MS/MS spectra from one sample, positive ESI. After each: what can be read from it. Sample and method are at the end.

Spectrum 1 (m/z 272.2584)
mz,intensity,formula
70.066,6,
86.060,6,C4H8NO+ (loss of C12H26O)
88.076,4,C4H10NO+ (loss of C12H24O)
100.076,32,C5H10NO+ (loss of C11H24O)
106.086,8,C4H12NO2+ (loss of C12H22)
118.088,5,
183.034,5,
254.247,100,C16H32NO+ (loss of H2O)
255.250,18,
256.263,5,
272.258,21,C16H34NO2+ (precursor)
Interpretation: Likely formula C16H33NO2 ([M+H]+, ion C16H34NO2+). Retention time: 360 s.
Candidates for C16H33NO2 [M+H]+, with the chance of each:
- CCCCCCCCCCCCN1CCOC(O)C1 (in silico) (11%)
- not listed (89%)

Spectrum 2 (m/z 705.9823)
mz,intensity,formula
84.959,6,
602.018,21,C17H20FKO20+•
603.029,7,C19H20FO19S+ (loss of H2KNOS)
644.012,100,C19H22FKO19S+•
645.016,17,
685.970,13,C19H21KNO20S2+ (loss of HF)
705.980,43,C19H22FKNO20S2+ (precursor)
Interpretation: Formula only (level 4): C19H22FNO20S2, [M+K]+. Retention time: 43 s.

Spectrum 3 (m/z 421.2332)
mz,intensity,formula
90.977,6,
146.982,70,C2H5NaO4P+
203.041,12,
221.056,53,C6H15NaO5P+
247.067,5,
321.143,77,C12H27NaO6P+ (loss of C6H12O)
322.149,10,
421.232,100,C18H39NaO7P+ (precursor)
Interpretation: Likely formula C18H39O7P ([M+Na]+, ion C18H39NaO7P+). Retention time: 445 s.
Candidates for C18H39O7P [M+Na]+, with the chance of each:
- Tri(butoxyethyl)phosphate, CCCCOCCOP(=O)(OCCOCCCC)OCCOCCCC (17%)
- not listed (83%)

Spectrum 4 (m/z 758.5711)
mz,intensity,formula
140.069,13,
184.073,100,C5H15NO4P+
226.950,4,
758.576,11,C42H81NO8P+ (precursor)
Interpretation: Likely formula C42H80NO8P ([M+H]+, ion C42H81NO8P+). Retention time: 395 s.

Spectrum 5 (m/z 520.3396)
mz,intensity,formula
104.109,14,
125.001,8,C2H6O4P+
163.013,4,
184.073,100,C5H15NO4P+
185.078,13,
502.331,5,C26H49NO6P+ (loss of H2O)
Interpretation: Lipid: LPC 18:2 (C26H50NO7P, [M+H]+). Retention time: 412 s.

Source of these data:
Instrument: maXis
Sample metadata: blank injection
Extract: ethanol
Method: C18 RP-UPLC, Bruker maXis Impact QTOF
Material: food
Project: ONR - Human Diet - QTOF
